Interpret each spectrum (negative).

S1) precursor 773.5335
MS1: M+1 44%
152.996 ... 8% <C3H6O5P->
171.007 ... 2%
281.249 ... 100% <C18H33O2->
773.536 ... 3% <C42H78O10P- precursor>
Interpretation: Head-group and chain ions give phosphatidylglycerol (or its isomer BMP): PG 18:1_18:1, C42H79O10P, [M-H]-. Chain lengths come from the fragments; sn-positions and double-bond positions are open. Elutes at 1.3 min. Collision energy 77.

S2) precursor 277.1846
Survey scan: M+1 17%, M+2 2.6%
79.957 ... 100%
80.965 ... 3%
205.160 ... 6% <C14H21O- (loss of H8O2S)>
233.156 ... 3%
277.185 ... 79% <C14H29O3S- precursor>
Interpretation: Ion C14H29O3S-, likely [M-H]- of C14H30O3S; structure open. (p = 0.98). Elutes at 1.3 min. Collision energy 77.
Ranked candidates for C14H30O3S [M-H]-: tetradecane-1-sulfonic acid, CCCCCCCCCCCCCCS(=O)(=O)O, p=46%; tetradecane-6-sulfonic acid, CCCCCCCCC(CCCCC)S(=O)(=O)O, p=3%; tetradecane-5-sulfonic acid, CCCCCCCCCC(CCCC)S(=O)(=O)O, p=3%; none of these, p=48%

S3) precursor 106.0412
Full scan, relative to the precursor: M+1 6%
41.015 ... 80%
64.007 ... 3%
64.019 ... 7% <C4H2N- (loss of CH2N2)>
65.015 ... 9% <C3HN2- (loss of C2H3N)>
106.041 ... 100% <C5H4N3- precursor>
Interpretation: Ion C5H4N3-, likely [M-H]- of C5H5N3; structure open. (p = 0.90). Elutes at 1.3 min. Collision energy 77.
Ranked candidates for C5H5N3 [M-H]-: 5-ethynyl-1H-imidazol-2-amine, C#Cc1cnc(N)[nH]1, p=11%; CC(CC#N)=NC#N (in silico), p=4%; none of these, p=85%

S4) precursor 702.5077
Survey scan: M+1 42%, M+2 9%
78.959 ... 16% <O3P->
140.012 ... 6% <C2H7NO4P->
196.038 ... 3%
253.218 ... 4% <C16H29O2->
255.233 ... 36% <C16H31O2->
267.233 ... 100% <C17H31O2->
281.248 ... 3%
Interpretation: [M-H]- of PE 16:0_17:1, C38H74NO8P (rule-based lipid annotation). Elutes at 1.4 min. Collision energy 77.

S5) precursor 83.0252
40.007 ... 18%
41.015 ... 53%
41.999 ... 3% <CNO- (loss of C2H3N)>
65.999 ... 1%
68.002 ... 9% <C2N2O-•>
83.025 ... 100% <C3H3N2O- precursor>
Interpretation: Ion C3H3N2O-, likely [M-H]- of C3H4N2O; structure open. (p = 0.99). Elutes at 1.4 min. Collision energy 77.
Ranked candidates for C3H4N2O [M-H]-: N-cyanoacetamide, CC(=O)NC#N, p=43%; none of these, p=57%

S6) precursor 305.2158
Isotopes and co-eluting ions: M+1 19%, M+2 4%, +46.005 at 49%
79.957 ... 100%
80.965 ... 5% <HO3S->
109.865 ... 2%
182.905 ... 3%
214.829 ... 3%
305.216 ... 85% <C16H33O3S- precursor>
Interpretation: Ion C16H33O3S-, likely [M-H]- of C16H34O3S; structure open. Likely class: Organic sulfonic acids and derivatives. (p = 0.92). Elutes at 1.4 min. Collision energy 77.
Ranked candidates for C16H34O3S [M-H]-: 1-Hexadecanesulfonic acid, CCCCCCCCCCCCCCCCS(=O)(=O)O, p=49%; 2-methylpentadecane-3-sulfonic acid, CCCCCCCCCCCCC(C(C)C)S(=O)(=O)O, p=6%; hexadecane-2-sulfonic acid, CCCCCCCCCCCCCCC(C)S(=O)(=O)O, p=4%; none of these, p=41%

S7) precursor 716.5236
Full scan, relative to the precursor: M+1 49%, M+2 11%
78.959 ... 13% <O3P->
140.012 ... 5% <C2H7NO4P->
196.038 ... 3%
253.217 ... 8% <C16H29O2->
254.221 ... 3%
255.233 ... 40% <C16H31O2->
281.249 ... 100% <C18H33O2->
283.262 ... 2%
452.279 ... 3%
Interpretation: Fragments are those of a phosphatidylethanolamine. Mass fits PE 16:0_18:1, C39H76NO8P, as [M-H]-. Chain lengths come from the fragments; sn-positions and double-bond positions are open. Elutes at 1.4 min. Collision energy 77.

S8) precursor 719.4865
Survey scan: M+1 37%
78.959 ... 23% <O3P->
152.996 ... 11% <C3H6O5P->
171.007 ... 3%
227.202 ... 2%
253.217 ... 100% <C16H29O2->
255.233 ... 38% <C16H31O2->
281.249 ... 5% <C18H33O2->
483.274 ... 2%
719.488 ... 4% <C38H72O10P- precursor>
Interpretation: Lipid: PG 16:0_16:1 (C38H73O10P, [M-H]-). Chain lengths come from the fragments; sn-positions and double-bond positions are open. Elutes at 1.4 min. Collision energy 77.

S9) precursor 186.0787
65.015 ... 54% <C3HN2- (loss of C6H7N3)>
121.052 ... 100% <C5H5N4- (loss of C4H3N)>
125.098 ... 46%
144.057 ... 46% <C8H6N3- (loss of CH2N2)>
151.977 ... 22%
159.069 ... 29%
186.079 ... 54% <C9H8N5- precursor>
Interpretation: Ion C9H8N5-, likely [M-H]- of C9H9N5; structure open. (p = 0.93). Elutes at 1.4 min. Collision energy 77.

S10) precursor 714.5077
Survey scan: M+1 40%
78.959 ... 15% <O3P->
140.012 ... 5% <C2H7NO4P->
196.038 ... 3%
253.217 ... 100% <C16H29O2->
267.233 ... 4% <C17H31O2->
279.233 ... 3%
281.249 ... 51% <C18H33O2->
478.294 ... 2%
Interpretation: [M-H]- of PE 16:1_18:1, C39H74NO8P (rule-based lipid annotation). Chain lengths come from the fragments; sn-positions and double-bond positions are open. Elutes at 1.4 min. Collision energy 77.

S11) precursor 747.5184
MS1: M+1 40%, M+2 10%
78.959 ... 25% <O3P->
152.996 ... 12% <C3H6O5P->
171.007 ... 4%
253.217 ... 5% <C16H29O2->
254.221 ... 2%
255.233 ... 40% <C16H31O2->
281.249 ... 100% <C18H33O2->
483.273 ... 2%
747.519 ... 5% <C40H76O10P- precursor>
Interpretation: PG 16:0_18:1, C40H77O10P, [M-H]-; phosphatidylglycerol (or its isomer BMP) by its class-specific fragments. Elutes at 1.4 min. Collision energy 77.

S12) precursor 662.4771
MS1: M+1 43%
78.959 ... 17% <O3P->
140.012 ... 6% <C2H7NO4P->
196.038 ... 4%
227.202 ... 100% <C14H27O2->
255.233 ... 41% <C16H31O2->
Interpretation: Level 3: PE 14:0_16:0 | C35H70NO8P | [M-H]-. Branching and the place of the chain on the backbone are not determined. Elutes at 1.4 min. Collision energy 77.

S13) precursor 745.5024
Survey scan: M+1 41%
78.959 ... 30% <O3P->
152.996 ... 13% <C3H6O5P->
171.006 ... 4% <C3H8O6P->
253.217 ... 100% <C16H29O2->
255.233 ... 3%
267.233 ... 3%
279.232 ... 5%
281.249 ... 58% <C18H33O2->
282.252 ... 3%
283.260 ... 2%
509.289 ... 2%
745.507 ... 5% <C40H74O10P- precursor>
Interpretation: Level 3: PG 16:1_18:1 | C40H75O10P | [M-H]-. Chain lengths come from the fragments; sn-positions and double-bond positions are open. Elutes at 1.4 min. Collision energy 77.

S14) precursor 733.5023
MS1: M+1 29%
78.959 ... 29% <O3P->
152.996 ... 11% <C3H6O5P->
171.007 ... 4%
241.218 ... 4%
253.217 ... 10% <C16H29O2->
255.233 ... 39% <C16H31O2->
267.233 ... 100% <C17H31O2->
269.248 ... 3%
281.249 ... 11% <C18H33O2->
483.275 ... 2%
733.501 ... 5% <C39H74O10P- precursor>
Interpretation: Level 3: PG 16:0_17:1 | C39H75O10P | [M-H]-. Elutes at 1.4 min. Collision energy 77.

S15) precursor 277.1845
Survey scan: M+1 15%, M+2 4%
79.957 ... 100%
80.965 ... 4% <HO3S- (loss of C14H28)>
111.020 ... 2%
205.160 ... 2%
277.184 ... 76% <C14H29O3S- precursor>
Interpretation: Ion C14H29O3S-, likely [M-H]- of C14H30O3S; structure open. Likely class: Organic sulfonic acids and derivatives. (p = 0.98). Elutes at 1.4 min. Collision energy 77.
Ranked candidates for C14H30O3S [M-H]-: tetradecane-1-sulfonic acid, CCCCCCCCCCCCCCS(=O)(=O)O, p=46%; tetradecane-6-sulfonic acid, CCCCCCCCC(CCCCC)S(=O)(=O)O, p=3%; tetradecane-5-sulfonic acid, CCCCCCCCCC(CCCC)S(=O)(=O)O, p=3%; none of these, p=48%

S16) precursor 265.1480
59.014 ... 17% <C2H3O2->
79.957 ... 37%
95.952 ... 6%
96.960 ... 100% <HO4S- (loss of C12H24)>
265.148 ... 78% <C12H25O4S- precursor>
Interpretation: [M-H]- of C12H26O4S: Dodecyl sulfate, CCCCCCCCCCCCOS(=O)(=O)O, or an isomer much like it. Likely class: Organic sulfuric acids and derivatives. (p = 0.91). Elutes at 1.4 min. Collision energy 77.
Ranked candidates for C12H26O4S [M-H]-: Dodecyl sulfate, CCCCCCCCCCCCOS(=O)(=O)O, p=91%; none of these, p=9%

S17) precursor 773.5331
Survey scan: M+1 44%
152.996 ... 8% <C3H6O5P->
171.007 ... 2%
281.249 ... 100% <C18H33O2->
773.532 ... 3% <C42H78O10P- precursor>
Interpretation: Level 3: PG 18:1_18:1 | C42H79O10P | [M-H]-. Elutes at 1.4 min. Collision energy 77.

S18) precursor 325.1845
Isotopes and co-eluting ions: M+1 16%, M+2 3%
79.957 ... 19%
93.035 ... 1%
119.050 ... 7% <C8H7O->
170.005 ... 1%
183.012 ... 14% <C8H7O3S- (loss of C10H22)>
184.020 ... 5% <C8H8O3S-•>
197.028 ... 1% <C9H9O3S- (loss of C9H20)>
198.036 ... 1%
325.185 ... 100% <C18H29O3S- precursor>
Interpretation: Ion C18H29O3S-, likely [M-H]- of C18H30O3S; structure open. (p = 0.99). Elutes at 1.4 min. Collision energy 77.
Ranked candidates for C18H30O3S [M-H]-: 4-dodecan-3-ylbenzenesulfonic acid, CCCCCCCCCC(CC)c1ccc(S(=O)(=O)O)cc1, p=14%; 2-dodecan-3-ylbenzenesulfonic acid, CCCCCCCCCC(CC)c1ccccc1S(=O)(=O)O, p=5%; 4-dodecan-2-ylbenzenesulfonic acid, CCCCCCCCCCC(C)c1ccc(S(=O)(=O)O)cc1, p=5%; none of these, p=76%

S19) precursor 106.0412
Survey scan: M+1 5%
41.015 ... 29%
64.019 ... 5% <C4H2N- (loss of CH2N2)>
65.015 ... 5% <C3HN2- (loss of C2H3N)>
106.041 ... 100% <C5H4N3- precursor>
Interpretation: Ion C5H4N3-, likely [M-H]- of C5H5N3; structure open. (p = 0.90). Elutes at 1.4 min. Collision energy 77.
Ranked candidates for C5H5N3 [M-H]-: 5-ethynyl-1H-imidazol-2-amine, C#Cc1cnc(N)[nH]1, p=11%; CC(CC#N)=NC#N (in silico), p=4%; none of these, p=85%

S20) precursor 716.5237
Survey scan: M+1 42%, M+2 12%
78.959 ... 19% <O3P->
140.012 ... 6% <C2H7NO4P->
196.038 ... 4%
253.218 ... 8% <C16H29O2->
254.221 ... 3%
255.233 ... 39% <C16H31O2->
281.249 ... 100% <C18H33O2->
283.262 ... 2%
Interpretation: PE 16:0_18:1, C39H76NO8P, [M-H]-; phosphatidylethanolamine by its class-specific fragments. Elutes at 1.4 min. Collision energy 77.

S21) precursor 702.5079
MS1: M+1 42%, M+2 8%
78.959 ... 17% <O3P->
140.012 ... 6% <C2H7NO4P->
196.038 ... 3%
253.218 ... 4% <C16H29O2->
255.233 ... 37% <C16H31O2->
267.233 ... 100% <C17H31O2->
281.248 ... 4%
Interpretation: phosphatidylethanolamine; PE 16:0_17:1; C38H74NO8P; [M-H]-. Double-bond positions are not determined. Elutes at 1.4 min. Collision energy 77.

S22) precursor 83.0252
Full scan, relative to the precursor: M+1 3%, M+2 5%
40.007 ... 12%
41.015 ... 53%
41.999 ... 2% <CNO- (loss of C2H3N)>
68.002 ... 8% <C2N2O-•>
83.025 ... 100% <C3H3N2O- precursor>
Interpretation: Ion C3H3N2O-, likely [M-H]- of C3H4N2O; structure open. (p = 0.99). Elutes at 1.4 min. Collision energy 77.
Ranked candidates for C3H4N2O [M-H]-: N-cyanoacetamide, CC(=O)NC#N, p=43%; none of these, p=57%

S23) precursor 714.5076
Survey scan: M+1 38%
78.959 ... 16% <O3P->
140.012 ... 6% <C2H7NO4P->
196.038 ... 3%
253.218 ... 100% <C16H29O2->
267.233 ... 4% <C17H31O2->
279.234 ... 3%
281.249 ... 53% <C18H33O2->
478.294 ... 2%
Interpretation: [M-H]- of PE 16:1_18:1, C39H74NO8P (rule-based lipid annotation). Elutes at 1.4 min. Collision energy 77.

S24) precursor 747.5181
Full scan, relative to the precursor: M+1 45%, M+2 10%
78.959 ... 23% <O3P->
152.996 ... 11% <C3H6O5P->
171.006 ... 3%
253.217 ... 5% <C16H29O2->
255.233 ... 37% <C16H31O2->
281.249 ... 100% <C18H33O2->
483.273 ... 3%
747.518 ... 5% <C40H76O10P- precursor>
Interpretation: Lipid: PG 16:0_18:1 (C40H77O10P, [M-H]-). Double-bond positions are not determined. Elutes at 1.4 min. Collision energy 77.

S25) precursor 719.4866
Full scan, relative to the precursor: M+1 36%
78.959 ... 19% <O3P->
152.996 ... 10% <C3H6O5P->
171.007 ... 3%
227.202 ... 2%
253.218 ... 100% <C16H29O2->
255.233 ... 38% <C16H31O2->
281.249 ... 6% <C18H33O2->
483.275 ... 2%
719.488 ... 5% <C38H72O10P- precursor>
Interpretation: Head-group and chain ions give phosphatidylglycerol (or its isomer BMP): PG 16:0_16:1, C38H73O10P, [M-H]-. Double-bond positions are not determined. Elutes at 1.4 min. Collision energy 77.

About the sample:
MS platform: Thermo Orbitrap Exploris 240
Preparation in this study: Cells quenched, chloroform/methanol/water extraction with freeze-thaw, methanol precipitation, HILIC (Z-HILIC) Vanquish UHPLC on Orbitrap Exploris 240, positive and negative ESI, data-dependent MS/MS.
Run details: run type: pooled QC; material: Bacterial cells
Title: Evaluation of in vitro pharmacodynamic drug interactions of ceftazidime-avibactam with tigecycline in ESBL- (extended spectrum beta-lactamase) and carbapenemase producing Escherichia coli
